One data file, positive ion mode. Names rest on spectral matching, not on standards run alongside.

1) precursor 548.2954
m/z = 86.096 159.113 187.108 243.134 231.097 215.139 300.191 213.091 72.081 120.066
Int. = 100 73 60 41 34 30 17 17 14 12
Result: Likely formula C23H41N5O10 ([M+H]+, ion C23H42N5O10+). Likely class: Carboxylic acids and derivatives. RT 1.9 min.
Fragment ions: 300.191: C14H26N3O4+; 243.134: C11H19N2O4+; 231.097: C9H15N2O5+; 215.139: C10H19N2O3+; 213.091: C14H13O2+; 187.108: C8H15N2O3+; 159.113: C7H15N2O2+; 120.066: C4H10NO3+; 86.096: C5H12N+; 72.081: C4H10N+
Structure candidates for C23H41N5O10 [M+H]+, most likely first: CC(C)CC(NC(=O)C(NC(=O)C(N)CO)C(C)C)C(=O)NC(CCC(=O)O)C(=O)NC(C(=O)O)C(C)O (in silico), p=14%; none of these, p=86%

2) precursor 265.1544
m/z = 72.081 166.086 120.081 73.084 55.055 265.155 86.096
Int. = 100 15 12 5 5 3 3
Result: Neutral formula C14H20N2O3 ([M+H]+); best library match Valylphenylalanine, SMILES CC(C)C(N)C(=O)NC(Cc1ccccc1)C(=O)O. Class: Carboxylic acids and derivatives. RT 1.8 min.
Fragment ions: 265.155: C14H21N2O3+ (precursor); 166.086: C9H12NO2+ from *NC(Cc1ccccc1)C(=O)O; 120.081: C8H10N+ phenylalanine immonium; 86.096: C5H12N+; 72.081: C4H10N+ valine immonium; 55.055: C4H7+

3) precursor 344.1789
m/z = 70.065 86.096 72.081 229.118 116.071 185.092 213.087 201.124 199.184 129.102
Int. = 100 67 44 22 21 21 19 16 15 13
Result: Likely formula C15H25N3O6 ([M+H]+, ion C15H26N3O6+). RT 1.5 min.
Fragment ions: 229.118: C10H17N2O4+; 213.087: C9H13N2O4+; 201.124: C9H17N2O3+; 185.092: C8H13N2O3+; 129.102: C6H13N2O+; 116.071: C5H10NO2+; 86.096: C5H12N+; 72.081: C4H10N+; 70.065: C4H8N+

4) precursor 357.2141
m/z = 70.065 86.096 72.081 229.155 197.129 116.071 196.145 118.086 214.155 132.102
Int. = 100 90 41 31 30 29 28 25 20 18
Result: Likely formula C16H28N4O5 ([M+H]+, ion C16H29N4O5+). Likely class: Carboxylic acids and derivatives. RT 1.6 min.
Fragment ions: 229.155: C11H21N2O3+; 214.155: C10H20N3O2+; 197.129: C10H17N2O2+; 196.145: C10H18N3O+; 132.102: C6H14NO2+; 118.086: C5H12NO2+; 116.071: C5H10NO2+; 86.096: C5H12N+; 72.081: C4H10N+; 70.065: C4H8N+
Structure candidates for C16H28N4O5 [M+H]+, most likely first: Gln-Leu-Pro, CC(C)CC(NC(=O)C(N)CCC(N)=O)C(=O)N1CCCC1C(=O)O, p=12%; Gln-Ile-Pro, CCC(C)C(NC(=O)C(N)CCC(N)=O)C(=O)N1CCCC1C(=O)O, p=8%; none of these, p=80%

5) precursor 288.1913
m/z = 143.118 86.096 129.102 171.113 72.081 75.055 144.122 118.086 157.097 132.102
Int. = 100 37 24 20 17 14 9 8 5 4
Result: Likely formula C13H25N3O4 ([M+H]+, ion C13H26N3O4+). RT 1.7 min.
Fragment ions: 171.113: C8H15N2O2+; 157.097: C7H13N2O2+; 143.118: C7H15N2O+; 132.102: C6H14NO2+; 129.102: C6H13N2O+; 118.086: C5H12NO2+; 86.096: C5H12N+; 75.055: C2H7N2O+; 72.081: C4H10N+
Structure candidates for C13H25N3O4 [M+H]+, most likely first: Gly-Ile-Val, CCC(C)C(NC(=O)CN)C(=O)NC(C(=O)O)C(C)C, p=23%; Gly-Leu-Val, CC(C)CC(NC(=O)CN)C(=O)NC(C(=O)O)C(C)C, p=7%; none of these, p=70%

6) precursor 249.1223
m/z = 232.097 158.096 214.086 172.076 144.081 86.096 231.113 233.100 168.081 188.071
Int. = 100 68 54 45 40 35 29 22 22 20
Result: Composition C13H17N2O3+; not identified further. RT 1.4 min.
Fragment ions: 232.097: C13H14NO3+; 231.113: C13H15N2O2+; 214.086: C13H12NO2+; 188.071: C11H10NO2+; 172.076: C11H10NO+; 168.081: C12H10N+; 158.096: C11H12N+; 144.081: C10H10N+; 86.096: C5H12N+

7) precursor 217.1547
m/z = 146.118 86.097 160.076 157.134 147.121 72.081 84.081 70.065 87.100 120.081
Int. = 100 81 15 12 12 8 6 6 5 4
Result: Likely formula C10H20N2O3 ([M+H]+, ion C10H21N2O3+). Likely class: Carboxylic acids and derivatives. RT 1.8 min.
Fragment ions: 157.134: C8H17N2O+; 146.118: C7H16NO2+; 120.081: C8H10N+; 86.097: C5H12N+; 84.081: C5H10N+; 72.081: C4H10N+; 70.065: C4H8N+

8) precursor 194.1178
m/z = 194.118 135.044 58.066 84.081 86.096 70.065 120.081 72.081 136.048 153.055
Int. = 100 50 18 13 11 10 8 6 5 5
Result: Likely formula C11H15NO2 ([M+H]+, ion C11H16NO2+). RT 1.6 min.
Fragment ions: 194.118: C11H16NO2+ (precursor); 135.044: C8H7O2+; 120.081: C8H10N+; 86.096: C5H12N+; 84.081: C5H10N+; 72.081: C4H10N+; 70.065: C4H8N+; 58.066: C3H8N+

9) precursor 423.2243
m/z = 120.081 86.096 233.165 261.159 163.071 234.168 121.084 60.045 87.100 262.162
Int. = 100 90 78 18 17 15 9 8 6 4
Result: Likely formula C20H30N4O6 ([M+H]+, ion C20H31N4O6+). Likely class: Polypeptides. RT 1.7 min.
Fragment ions: 261.159: C15H21N2O2+; 233.165: C14H21N2O+; 163.071: C5H11N2O4+; 120.081: C8H10N+; 86.096: C5H12N+; 60.045: C2H6NO+
Structure candidates for C20H30N4O6 [M+H]+, most likely first: CCC(C)C(NC(=O)C(N)Cc1ccccc1)C(=O)NC(CO)C(=O)NCC(=O)O (in silico), p=18%; none of these, p=82%

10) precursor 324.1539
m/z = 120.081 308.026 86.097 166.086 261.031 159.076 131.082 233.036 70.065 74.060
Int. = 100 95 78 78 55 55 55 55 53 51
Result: Likely formula C15H21N3O5 ([M+H]+, ion C15H22N3O5+). RT 1.5 min.
Fragment ions: 166.086: C9H12NO2+; 159.076: C6H11N2O3+; 131.082: C5H11N2O2+; 120.081: C8H10N+; 86.097: C5H12N+; 74.060: C3H8NO+; 70.065: C4H8N+
Structure candidates for C15H21N3O5 [M+H]+, most likely first: Thr-Gly-Phe, CC(O)C(N)C(=O)NCC(=O)NC(Cc1ccccc1)C(=O)O, p=11%; Gly-Thr-Phe, CC(O)C(NC(=O)CN)C(=O)NC(Cc1ccccc1)C(=O)O, p=7%; none of these, p=82%

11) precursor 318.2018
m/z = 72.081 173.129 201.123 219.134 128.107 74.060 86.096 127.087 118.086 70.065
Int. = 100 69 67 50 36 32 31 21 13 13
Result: Likely formula C14H27N3O5 ([M+H]+, ion C14H28N3O5+). RT 1.4 min.
Fragment ions: 219.134: C9H19N2O4+; 201.123: C9H17N2O3+; 173.129: C8H17N2O2+; 128.107: C7H14NO+; 127.087: C6H11N2O+; 118.086: C5H12NO2+; 86.096: C5H12N+; 74.060: C3H8NO+; 72.081: C4H10N+; 70.065: C4H8N+
Structure candidates for C14H27N3O5 [M+H]+, most likely first: Val-Thr-Val, CC(C)C(N)C(=O)NC(C(=O)NC(C(=O)O)C(C)C)C(C)O, p=26%; none of these, p=74%

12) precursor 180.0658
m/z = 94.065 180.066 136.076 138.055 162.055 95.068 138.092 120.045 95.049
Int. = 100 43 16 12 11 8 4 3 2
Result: Putatively 4-Acetamidobenzoic acid (C9H9NO3, [M+H]+): CC(=O)Nc1ccc(C(=O)O)cc1. Belongs to Benzene and substituted derivatives. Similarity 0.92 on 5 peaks. RT 1.9 min.
Fragment ions: 180.066: C9H10NO3+ (precursor); 162.055: C9H8NO2+; 138.055: C7H8NO2+; 136.076: C8H10NO+; 120.045: C7H6NO+; 94.065: C6H8N+

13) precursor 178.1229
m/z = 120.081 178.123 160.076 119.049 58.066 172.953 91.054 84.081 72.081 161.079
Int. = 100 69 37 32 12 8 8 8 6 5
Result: Composition C11H16NO+; not identified further. RT 1.5 min.
Fragment ions: 178.123: C11H16NO+ (precursor); 120.081: C8H10N+; 119.049: C8H7O+; 91.054: C7H7+; 84.081: C5H10N+; 72.081: C4H10N+; 58.066: C3H8N+
Structure candidates for C11H16NO [M]+, most likely first: trimethyl(phenacyl)azanium, C[N+](C)(C)CC(=O)c1ccccc1, p=39%; none of these, p=61%

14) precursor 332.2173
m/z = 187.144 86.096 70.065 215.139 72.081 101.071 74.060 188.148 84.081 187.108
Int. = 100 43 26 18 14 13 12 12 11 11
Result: Likely formula C15H29N3O5 ([M+H]+, ion C15H30N3O5+). RT 1.7 min.
Fragment ions: 215.139: C10H19N2O3+; 187.144: C9H19N2O2+; 187.108: C8H15N2O3+; 101.071: C4H9N2O+; 86.096: C5H12N+; 84.081: C5H10N+; 74.060: C3H8NO+; 72.081: C4H10N+; 70.065: C4H8N+
Structure candidates for C15H29N3O5 [M+H]+, most likely first: Thr-Leu-Val, CC(C)CC(NC(=O)C(N)C(C)O)C(=O)NC(C(=O)O)C(C)C, p=16%; Thr-Ile-Val, CCC(C)C(NC(=O)C(N)C(C)O)C(=O)NC(C(=O)O)C(C)C, p=11%; none of these, p=73%

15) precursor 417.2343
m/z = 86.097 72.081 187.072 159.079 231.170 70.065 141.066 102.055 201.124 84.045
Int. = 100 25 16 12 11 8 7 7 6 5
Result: Likely formula C18H32N4O7 ([M+H]+, ion C18H33N4O7+). RT 1.9 min.
Fragment ions: 231.170: C11H23N2O3+; 201.124: C9H17N2O3+; 187.072: C7H11N2O4+; 159.079: C9H9N3+•; 141.066: C6H9N2O2+; 102.055: C4H8NO2+; 86.097: C5H12N+; 84.045: C4H6NO+; 72.081: C4H10N+; 70.065: C4H8N+

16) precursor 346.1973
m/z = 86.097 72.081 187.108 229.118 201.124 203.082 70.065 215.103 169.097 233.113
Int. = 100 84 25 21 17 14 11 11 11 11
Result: Likely formula C15H27N3O6 ([M+H]+, ion C15H28N3O6+). Likely class: Polypeptides. RT 1.9 min.
Fragment ions: 233.113: C9H17N2O5+; 229.118: C10H17N2O4+; 215.103: C9H15N2O4+; 201.124: C9H17N2O3+; 187.108: C8H15N2O3+; 169.097: C8H13N2O2+; 86.097: C5H12N+; 72.081: C4H10N+; 70.065: C4H8N+
Structure candidates for C15H27N3O6 [M+H]+, most likely first: Ile-Asp-Val, CCC(C)C(N)C(=O)NC(CC(=O)O)C(=O)NC(C(=O)O)C(C)C, p=48%; Leu-Asp-Val, CC(C)CC(N)C(=O)NC(CC(=O)O)C(=O)NC(C(=O)O)C(C)C, p=17%; none of these, p=35%

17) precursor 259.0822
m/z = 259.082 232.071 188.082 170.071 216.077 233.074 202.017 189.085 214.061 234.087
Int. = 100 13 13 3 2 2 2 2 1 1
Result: Likely formula C12H10N4O3 ([M+H]+, ion C12H11N4O3+). Likely class: Pteridines and derivatives. RT 2.0 min.
Fragment ions: 259.082: C12H11N4O3+ (precursor); 232.071: C11H10N3O3+; 216.077: C11H10N3O2+; 214.061: C11H8N3O2+; 188.082: C10H10N3O+; 170.071: C10H8N3+
Structure candidates for C12H10N4O3 [M+H]+, most likely first: 8-methoxy-7-methyl-1H-benzo[g]pteridine-2,4-dione, COc1cc2nc3[nH]c(=O)[nH]c(=O)c3nc2cc1C, p=9%; 11-hydroxylumichrome, Cc1cc2nc3[nH]c(=O)[nH]c(=O)c3nc2cc1CO, p=7%; none of these, p=84%

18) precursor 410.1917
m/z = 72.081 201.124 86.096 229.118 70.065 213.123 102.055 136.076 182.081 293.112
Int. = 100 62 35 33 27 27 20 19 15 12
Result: Likely formula C19H27N3O7 ([M+H]+, ion C19H28N3O7+). Likely class: Polypeptides. RT 1.6 min.
Fragment ions: 293.112: C14H17N2O5+; 229.118: C10H17N2O4+; 213.123: C10H17N2O3+; 201.124: C9H17N2O3+; 182.081: C9H12NO3+; 136.076: C8H10NO+; 102.055: C4H8NO2+; 86.096: C5H12N+; 72.081: C4H10N+; 70.065: C4H8N+
Structure candidates for C19H27N3O7 [M+H]+, most likely first: Val-Glu-Tyr, CC(C)C(N)C(=O)NC(CCC(=O)O)C(=O)NC(Cc1ccc(O)cc1)C(=O)O, p=48%; Glu-Val-Tyr, CC(C)C(NC(=O)C(N)CCC(=O)O)C(=O)NC(Cc1ccc(O)cc1)C(=O)O, p=8%; none of these, p=44%

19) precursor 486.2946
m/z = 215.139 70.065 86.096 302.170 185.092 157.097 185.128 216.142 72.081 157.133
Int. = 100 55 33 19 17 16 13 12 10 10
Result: Likely formula C22H39N5O7 ([M+H]+, ion C22H40N5O7+). Likely class: Polypeptides. RT 2.0 min.
Fragment ions: 302.170: C13H24N3O5+; 215.139: C10H19N2O3+; 185.128: C9H17N2O2+; 185.092: C8H13N2O3+; 157.133: C8H17N2O+; 157.097: C7H13N2O2+; 86.096: C5H12N+; 72.081: C4H10N+; 70.065: C4H8N+
Structure candidates for C22H39N5O7 [M+H]+, most likely first: CC(C)CC(NC(=O)C(C)N)C(=O)NC(CO)C(=O)N1CCCC1C(=O)NC(C(=O)O)C(C)C (in silico), p=6%; CC(C)CC(N)C(=O)NC(C)C(=O)NC(CO)C(=O)N1CCCC1C(=O)NC(C(=O)O)C(C)C (in silico), p=6%; none of these, p=88%

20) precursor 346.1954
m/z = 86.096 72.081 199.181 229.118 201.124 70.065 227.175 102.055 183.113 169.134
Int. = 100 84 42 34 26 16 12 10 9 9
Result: Likely formula C15H27N3O6 ([M+H]+, ion C15H28N3O6+). RT 1.4 min.
Fragment ions: 229.118: C10H17N2O4+; 227.175: C12H23N2O2+; 201.124: C9H17N2O3+; 199.181: C11H23N2O+; 183.113: C9H15N2O2+; 169.134: C9H17N2O+; 102.055: C4H8NO2+; 86.096: C5H12N+; 72.081: C4H10N+; 70.065: C4H8N+

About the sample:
Organism: Mus musculus
Acquired on: Q-Exactive
Preparation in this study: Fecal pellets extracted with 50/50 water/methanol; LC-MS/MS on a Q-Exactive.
Medium: high-fat diet
Extract: 50/50 water/methanol
Treatment: room air control
Setting: On counter
Cage: 11
Latitude and longitude as deposited: 32.84 N, 117.26 W
Time: collection 3
Material: feces
Genotype: LDLR knockout
Dose: 4 weeks
Study: Mouse Fecal Metabolites
Repository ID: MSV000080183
